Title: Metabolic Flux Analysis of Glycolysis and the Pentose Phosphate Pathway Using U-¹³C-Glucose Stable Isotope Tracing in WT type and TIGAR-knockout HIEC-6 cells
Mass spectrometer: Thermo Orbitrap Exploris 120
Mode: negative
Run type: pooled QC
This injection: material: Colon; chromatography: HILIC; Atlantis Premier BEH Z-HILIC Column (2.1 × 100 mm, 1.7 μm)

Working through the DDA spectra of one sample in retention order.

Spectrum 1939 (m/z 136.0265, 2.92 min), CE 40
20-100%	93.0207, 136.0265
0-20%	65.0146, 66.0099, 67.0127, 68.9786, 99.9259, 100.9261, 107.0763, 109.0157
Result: Likely formula C4H3N5O ([M-H]-, ion C4H2N5O-). (p = 0.95).
Peak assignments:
- 136.0265 C4H2N5O- (precursor)
- 65.0146 C3HN2-

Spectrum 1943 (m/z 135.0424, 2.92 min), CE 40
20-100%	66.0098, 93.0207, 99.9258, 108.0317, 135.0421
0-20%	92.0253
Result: Likely formula C4H4N6 ([M-H]-, ion C4H3N6-). (p = 0.99).
Chance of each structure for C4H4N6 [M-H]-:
- [1,2,4]triazolo[1,5-a][1,3,5]triazin-7-amine, Nc1ncnc2ncnn12, p=0.05
- 4,6-diamino-1,3,5-triazine-2-carbonitrile, N#Cc1nc(N)nc(N)n1, p=0.05
- N=c1nc2nc[nH]nc-2[nH]1 (in silico), p=0.03
- not listed, p=0.87

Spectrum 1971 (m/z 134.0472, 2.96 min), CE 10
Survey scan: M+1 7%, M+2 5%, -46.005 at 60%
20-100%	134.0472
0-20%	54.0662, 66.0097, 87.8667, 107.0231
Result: The ion is C5H4N5-. (p = 0.99)

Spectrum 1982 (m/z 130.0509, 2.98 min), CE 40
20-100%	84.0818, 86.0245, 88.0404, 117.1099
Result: The ion is C5H8NO3-. (p = 1.00).
Peak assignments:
- 88.0404 C3H6NO2-
- 86.0245 C3H4NO2-

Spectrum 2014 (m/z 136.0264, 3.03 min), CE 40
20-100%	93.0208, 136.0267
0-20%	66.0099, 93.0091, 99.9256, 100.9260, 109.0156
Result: Likely formula C4H3N5O ([M-H]-, ion C4H2N5O-). (p = 0.99)

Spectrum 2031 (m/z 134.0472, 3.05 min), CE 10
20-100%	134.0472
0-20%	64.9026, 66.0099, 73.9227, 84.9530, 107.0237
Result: The ion is C5H4N5-. (p = 1.00)

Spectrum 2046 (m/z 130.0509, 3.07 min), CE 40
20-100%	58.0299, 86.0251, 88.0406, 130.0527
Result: The ion is C5H8NO3-. (p = 0.99).
Peak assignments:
- 88.0406 C3H6NO2-
- 86.0251 C3H4NO2-
- 58.0299 C2H4NO-

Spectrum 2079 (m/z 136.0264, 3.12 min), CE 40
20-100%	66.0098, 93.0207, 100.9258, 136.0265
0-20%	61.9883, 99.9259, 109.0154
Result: The ion is C4H2N5O-. (p = 1.00)

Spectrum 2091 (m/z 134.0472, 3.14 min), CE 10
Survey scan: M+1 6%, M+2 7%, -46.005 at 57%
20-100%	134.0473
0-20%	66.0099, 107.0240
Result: The ion is C5H4N5-. (p = 1.00)

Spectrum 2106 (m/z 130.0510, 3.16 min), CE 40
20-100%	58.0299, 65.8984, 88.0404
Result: The ion is C5H8NO3-. Class: Carboxylic acids and derivatives. (p = 1.00).
Peak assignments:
- 88.0404 C3H6NO2-
- 58.0299 C2H4NO-

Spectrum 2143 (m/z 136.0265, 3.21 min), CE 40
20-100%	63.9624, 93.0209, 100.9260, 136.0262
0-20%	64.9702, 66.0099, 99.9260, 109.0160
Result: Likely formula C4H3N5O ([M-H]-, ion C4H2N5O-). (p = 0.99)

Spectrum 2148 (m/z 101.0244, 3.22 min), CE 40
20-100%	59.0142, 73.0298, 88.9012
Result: The ion is C4H5O3-. (p = 0.99).
Peak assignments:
- 73.0298 C3H5O2-
- 59.0142 C2H3O2-

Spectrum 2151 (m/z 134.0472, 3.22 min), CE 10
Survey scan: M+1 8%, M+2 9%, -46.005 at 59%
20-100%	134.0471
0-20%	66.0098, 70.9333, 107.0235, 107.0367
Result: The ion is C5H4N5-. (p = 1.00).
Peak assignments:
- 134.0471 C5H4N5- (precursor)
- 107.0367 C4H3N4-

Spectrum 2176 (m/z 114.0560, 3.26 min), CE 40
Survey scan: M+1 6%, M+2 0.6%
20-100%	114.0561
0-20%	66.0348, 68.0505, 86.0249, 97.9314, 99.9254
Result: The ion is C5H8NO2-. (p = 1.00).
Peak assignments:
- 114.0561 C5H8NO2- (precursor)
- 86.0249 C3H4NO2-
- 68.0505 C4H6N-
- 66.0348 C4H4N-

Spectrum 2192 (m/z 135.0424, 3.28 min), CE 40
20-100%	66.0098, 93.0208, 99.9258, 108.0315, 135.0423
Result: Likely formula C4H4N6 ([M-H]-, ion C4H3N6-). (p = 0.99).
Chance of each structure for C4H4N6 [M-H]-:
- [1,2,4]triazolo[1,5-a][1,3,5]triazin-7-amine, Nc1ncnc2ncnn12, p=0.05
- 4,6-diamino-1,3,5-triazine-2-carbonitrile, N#Cc1nc(N)nc(N)n1, p=0.05
- N=c1nc2nc[nH]nc-2[nH]1 (in silico), p=0.03
- not listed, p=0.87

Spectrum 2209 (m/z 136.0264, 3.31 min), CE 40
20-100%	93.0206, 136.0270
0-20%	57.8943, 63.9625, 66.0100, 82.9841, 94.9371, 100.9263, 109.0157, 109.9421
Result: Likely formula C4H3N5O ([M-H]-, ion C4H2N5O-). (p = 0.97)

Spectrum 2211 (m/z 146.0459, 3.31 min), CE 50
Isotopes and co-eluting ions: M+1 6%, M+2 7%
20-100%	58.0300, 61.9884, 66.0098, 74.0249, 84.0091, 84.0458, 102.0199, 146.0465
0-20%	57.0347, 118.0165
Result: The ion is C5H8NO4-. (p = 1.00).
Peak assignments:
- 146.0465 C5H8NO4- (precursor)
- 102.0199 C3H4NO3-
- 84.0458 C4H6NO-
- 84.0091 C3H2NO2-
- 74.0249 C2H4NO2-
- 58.0300 C2H4NO-
- 57.0347 C3H5O-

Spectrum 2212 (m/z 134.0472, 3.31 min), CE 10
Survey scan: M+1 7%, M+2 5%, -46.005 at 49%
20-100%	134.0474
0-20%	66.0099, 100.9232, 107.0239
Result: The ion is C5H4N5-. (p = 0.99)

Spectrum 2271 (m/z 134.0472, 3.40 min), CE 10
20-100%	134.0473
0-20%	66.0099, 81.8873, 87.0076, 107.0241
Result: The ion is C5H4N5-. (p = 0.99)

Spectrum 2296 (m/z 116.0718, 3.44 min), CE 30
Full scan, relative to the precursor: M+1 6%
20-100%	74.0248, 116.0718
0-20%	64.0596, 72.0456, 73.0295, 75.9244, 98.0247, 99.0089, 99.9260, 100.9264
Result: Likely formula C5H11NO2 ([M-H]-, ion C5H10NO2-). (p = 0.95).
Peak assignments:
- 116.0718 C5H10NO2- (precursor)
- 74.0248 C2H4NO2-
- 73.0295 C3H5O2-
- 72.0456 C3H6NO-
Chance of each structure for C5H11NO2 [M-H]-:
- VALINE, CC(C)C(N)C(=O)O, p=0.17
- Norvaline, CCCC(N)C(=O)O, p=0.09
- not listed, p=0.74
